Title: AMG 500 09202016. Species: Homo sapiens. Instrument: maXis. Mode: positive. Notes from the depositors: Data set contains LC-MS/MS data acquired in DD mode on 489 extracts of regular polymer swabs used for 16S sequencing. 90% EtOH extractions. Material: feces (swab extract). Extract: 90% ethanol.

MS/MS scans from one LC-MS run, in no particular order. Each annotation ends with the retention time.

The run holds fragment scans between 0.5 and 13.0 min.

{"spectrum_id": "F1", "selected_ion_mz": 355.2841, "z": "1+", "mass": [80.055, 81.068, 83.084, 85.064, 87.042, 91.053, 95.049, 95.085, 107.085, 109.100, 113.059, 114.068, 115.061, 121.101, 135.124, 143.088, 193.144, 235.241, 277.253, 278.255, 295.262, 296.265], "int": [0.03, 0.04, 0.03, 0.03, 0.04, 0.07, 0.48, 0.07, 0.06, 0.11, 0.67, 0.04, 0.03, 0.05, 0.04, 0.04, 0.03, 0.04, 1.00, 0.20, 0.75, 0.24], "assignment": ["", "", "", "", "", "", "C6H7O+", "C7H11+", "C8H11+", "C8H13+", "C6H9O2+", "", "", "C9H13+", "", "", "", "C17H31+", "C19H33O+ loss of C2H6O3", "", "C19H35O2+ loss of C2H4O2", ""]}
Assignment: Ion C21H39O4+, likely [M+H]+ of C21H38O4; structure open. Confidence 0.95. Eluted at 5.9 min.
Ranked candidates for C21H38O4 [M+H]+: Persenone B, CCCCCCCCCCCCCC=CC(=O)CC(O)COC(C)=O: 37%; C=CCCCCCCCC(O)C1CC(OC(C)=O)C(CCCCC)O1: 3%; other: 60%

{"spectrum_id": "F2", "selected_ion_mz": 433.3313, "z": "1+", "mass": [113.062, 119.085, 121.101, 131.086, 133.102, 145.101, 147.116, 159.117, 161.131, 171.116, 173.133, 185.133, 199.150, 255.211, 256.213, 273.221, 274.224, 357.279, 415.319, 416.323, 417.318, 433.333], "int": [0.10, 0.10, 0.07, 0.08, 0.08, 0.13, 0.23, 0.10, 0.30, 0.04, 0.17, 0.05, 0.06, 0.87, 0.08, 0.91, 0.13, 0.10, 0.69, 0.24, 0.04, 1.00], "assignment": ["", "C9H11+", "C9H13+", "", "", "C11H13+", "C11H15+", "C12H15+", "C12H17+", "C13H15+", "", "", "", "C19H27+", "", "C19H29O+", "", "C24H37O2+ loss of C3H8O2", "C27H43O3+ loss of H2O", "", "", "precursor"]}
Assignment: Ion C27H45O4+, likely [M+H]+ of C27H44O4; structure open. Confidence 0.97. Eluted at 4.6 min.

{"spectrum_id": "F3", "selected_ion_mz": 572.5239, "z": "1+", "mass": [81.070, 227.202, 252.272, 264.270, 265.253, 271.273, 272.257, 282.279, 283.283, 300.291, 314.265, 507.502, 518.495, 536.505, 537.507, 554.514, 555.515, 556.519, 572.526], "int": [0.07, 0.11, 0.03, 0.26, 0.08, 0.04, 0.08, 0.57, 0.07, 0.09, 0.06, 0.04, 0.04, 0.13, 0.07, 1.00, 0.28, 0.06, 0.47], "assignment": ["C6H9+", "", "", "", "C18H33O+", "", "C16H34NO2+", "C18H36NO+", "", "", "", "", "", "C34H66NO3+ loss of 2 H2O", "", "C34H68NO4+ loss of H2O", "", "", "precursor"]}
Assignment: Ion C34H70NO5+, likely [M+H]+ of C34H69NO5; structure open. Confidence 0.95. Eluted at 7.9 min.

{"spectrum_id": "F4", "selected_ion_mz": 541.3221, "z": "1+", "mass": [86.098, 89.060, 99.046, 125.096, 133.084, 177.112, 197.116, 215.128, 216.133, 217.136, 259.153, 303.181, 347.206, 391.234, 523.315, 541.314], "int": [0.03, 0.14, 0.04, 0.06, 0.12, 0.05, 0.05, 1.00, 0.11, 0.03, 0.11, 0.10, 0.11, 0.05, 0.15, 0.04], "assignment": ["", "C4H9O2+", "", "C8H13O+", "", "C8H17O4+", "C11H17O3+", "C11H19O4+", "", "", "C13H23O5+", "C15H27O6+", "C17H31O7+", "", "", ""]}
Assignment: Ion C25H49O12+, likely [M+H]+ of C25H48O12; structure open. Confidence 0.94. Eluted at 2.7 min.
Ranked candidates for C25H48O12 [M+H]+: O=C(O)CCCCCCCC(=O)OCCOCCOCCOCCOCCOCCOCCOCCO (in silico): 19%; other: 81%

{"spectrum_id": "F5", "selected_ion_mz": 303.2168, "z": "1+", "mass": [79.056, 81.031, 81.068, 83.087, 85.101, 86.107, 95.086, 96.087, 97.104, 99.117, 103.038, 109.101, 123.117, 135.081, 137.045, 165.162, 176.070, 183.173, 184.178, 201.185, 227.201, 297.069], "int": [0.08, 0.06, 0.16, 0.12, 0.39, 0.06, 0.36, 0.06, 0.10, 0.15, 0.68, 0.21, 0.20, 0.06, 0.06, 0.08, 0.07, 0.77, 0.15, 0.30, 1.00, 0.07], "assignment": ["", "", "", "", "C6H13+", "", "C7H11+", "", "", "C7H15+", "C4H7O3+", "C8H13+", "C9H15+", "", "C4H9O5+", "", "", "", "", "C12H25O2+", "C14H27O2+ loss of C2H4O3", ""]}
Assignment: Ion C16H31O5+, likely [M+H]+ of C16H30O5; structure open. Likely class: Fatty Acyls. Confidence 0.97. Eluted at 4.6 min.
Ranked candidates for C16H30O5 [M+H]+: 2-(2-dodecanoyloxyethoxy)acetic acid, CCCCCCCCCCCC(=O)OCCOCC(=O)O: 18%; other: 82%

{"spectrum_id": "F6", "selected_ion_mz": 831.6910, "z": "1+", "mass": [283.262, 284.266, 311.294, 312.298], "int": [1.00, 0.21, 0.97, 0.19], "assignment": ["C18H35O2+", "", "C20H39O2+", ""]}
Assignment: Composition C48H95O10+; not identified further. This ion alone may not settle the call. Confidence 0.90. Eluted at 11.8 min.

{"spectrum_id": "F7", "selected_ion_mz": 419.3158, "z": "1+", "mass": [85.101, 107.086, 109.099, 121.028, 121.122, 123.079, 127.153, 128.157, 149.023, 150.027, 151.025, 161.125, 167.034, 191.088, 195.135, 218.070, 228.197, 293.180, 417.357], "int": [0.33, 0.04, 0.03, 0.15, 0.04, 0.03, 0.05, 0.05, 1.00, 0.08, 0.03, 0.03, 0.09, 0.03, 0.04, 0.03, 0.04, 0.05, 0.04], "assignment": ["C6H13+", "", "", "C7H5O2+", "", "", "", "", "C8H5O3+", "", "", "", "C8H7O4+", "", "", "", "", "", ""]}
Assignment: Ion C26H43O4+, likely [M+H]+ of C26H42O4; structure open. Likely class: Benzene and substituted derivatives. Confidence 0.90. Eluted at 7.8 min.
Ranked candidates for C26H42O4 [M+H]+: Diisononyl phthalate, CC(C)CCCCCCOC(=O)c1ccccc1C(=O)OCCCCCCC(C)C: 8%; Octyl decyl phthalate, CCCCCCCCCCOC(=O)c1ccccc1C(=O)OCCCCCCCC: 7%; Dinonyl phthalate, CCCCCCCCCOC(=O)c1ccccc1C(=O)OCCCCCCCCC: 5%; other: 80%

{"spectrum_id": "F8", "selected_ion_mz": 554.5155, "z": "1+", "mass": [81.072, 252.269, 253.272, 264.269, 265.271, 282.279, 506.496, 518.495, 519.498, 536.505, 537.511, 538.525], "int": [0.04, 0.26, 0.03, 1.00, 0.19, 0.15, 0.14, 0.26, 0.09, 0.23, 0.11, 0.04], "assignment": ["", "C17H34N+", "", "C18H34N+", "", "C18H36NO+", "", "", "", "C34H66NO3+ loss of H2O", "", ""]}
Assignment: Ion C34H68NO4+, likely [M+H]+ of C34H67NO4; structure open. Confidence 0.97. Eluted at 8.4 min.

{"spectrum_id": "F9", "selected_ion_mz": 563.5031, "z": "1+", "mass": [81.070, 83.086, 95.085, 97.100, 109.102, 111.117, 121.102, 123.117, 125.131, 135.118, 137.097, 139.111, 147.117, 161.133, 165.126, 245.227, 247.241, 263.236, 265.254, 283.264, 306.279, 545.493], "int": [0.27, 0.27, 0.17, 0.33, 0.14, 0.26, 0.13, 0.21, 0.17, 0.16, 0.15, 0.16, 0.14, 0.11, 0.13, 0.46, 0.20, 1.00, 0.26, 0.19, 0.12, 0.11], "assignment": ["C6H9+", "C6H11+", "C7H11+", "C7H13+", "C8H13+", "C8H15+", "", "C9H15+", "C9H17+", "", "", "C9H15O+", "C11H15+", "", "", "", "C18H31+", "C18H31O+", "", "", "", "C36H65O3+ loss of H2O"]}
Assignment: Composition C36H67O4+; not identified further. Likely class: Fatty Acyls. Confidence 1.00. Eluted at 9.3 min.

{"spectrum_id": "F10", "selected_ion_mz": 241.1693, "z": "1+", "mass": [75.057, 79.058, 84.043, 96.996, 102.091, 103.053, 105.069, 111.094, 123.090, 123.119, 138.053, 145.052, 158.122, 159.065, 171.054, 180.022, 181.041, 207.100, 210.094, 218.971, 221.065, 241.169], "int": [0.02, 0.02, 0.04, 0.02, 0.04, 0.02, 0.47, 0.02, 0.02, 0.02, 0.03, 0.02, 0.03, 0.03, 0.02, 0.04, 0.02, 0.02, 0.03, 0.02, 0.02, 1.00], "assignment": ["", "", "", "", "", "C8H7+", "C8H9+", "", "", "", "", "", "", "", "", "", "", "", "", "", "", "precursor"]}
Assignment: Composition C16H21N2+; not identified further. Likely class: Benzene and substituted derivatives. Confidence 0.94. Eluted at 0.7 min.

{"spectrum_id": "F11", "selected_ion_mz": 309.2416, "z": "1+", "mass": [79.055, 80.056, 81.070, 83.084, 93.069, 95.085, 97.063, 97.100, 105.070, 107.085, 109.101, 118.066, 119.089, 121.101, 133.102, 135.117, 147.118, 149.133, 176.144, 189.165, 249.223, 290.209], "int": [0.25, 0.12, 1.00, 0.10, 0.44, 0.83, 0.14, 0.15, 0.17, 0.45, 0.96, 0.09, 0.09, 0.58, 0.18, 0.42, 0.12, 0.23, 0.10, 0.09, 0.26, 0.08], "assignment": ["", "", "C6H9+", "", "C7H9+", "C7H11+", "", "C7H13+", "C8H9+", "C8H11+", "C8H13+", "", "", "C9H13+", "", "C10H15+", "", "C11H17+", "", "", "", ""]}
Assignment: Composition C19H33O3+; not identified further. Confidence 1.00. Eluted at 4.2 min.

{"spectrum_id": "F12", "selected_ion_mz": 301.2523, "z": "1+", "mass": [81.033, 81.070, 83.086, 93.072, 95.049, 95.085, 96.053, 105.043, 107.049, 107.086, 109.069, 109.100, 121.065, 121.100, 135.118, 137.133, 159.123, 171.118, 205.156, 219.208, 231.177, 301.252], "int": [0.87, 0.12, 0.23, 0.13, 1.00, 0.29, 0.18, 0.10, 0.22, 0.12, 0.15, 0.10, 0.19, 0.12, 0.08, 0.08, 0.08, 0.20, 0.15, 0.09, 0.13, 0.57], "assignment": ["C5H5O+", "C6H9+", "", "", "C6H7O+", "C7H11+", "", "", "C7H7O+", "C8H11+", "", "C8H13+", "C8H9O+", "C9H13+", "", "C10H17+", "", "", "", "", "", "precursor"]}
Assignment: Composition C21H33O+; not identified further. Confidence 0.95. Eluted at 5.6 min.

{"spectrum_id": "F13", "selected_ion_mz": 768.5841, "z": "1+", "mass": [171.138, 172.143, 199.169, 200.172, 227.201, 228.205, 255.232, 256.236, 339.326, 768.584], "int": [0.84, 0.08, 0.93, 0.13, 1.00, 0.13, 0.96, 0.16, 0.04, 0.86], "assignment": ["C10H19O2+", "", "C12H23O2+", "", "C14H27O2+", "", "C16H31O2+", "", "", "precursor"]}
Assignment: Ion C40H82NO12+, likely [M+NH4]+ of C40H78O12; structure open. Likely class: Glycerolipids. Confidence 0.98. Eluted at 6.7 min.
Ranked candidates for C40H78O12 [M+NH4]+: CCCCCCCCCCCC(=O)OCCOCCOCCOCCOCCOCCOCCOCCOCCOC(=O)CCCCCCCCC: 44%; CCCCCCCCCCCCCC(=O)OCCOCCOCCOCCOCCOCCOCCOCCOCCOC(=O)CCCCCCC (in silico): 8%; other: 48%
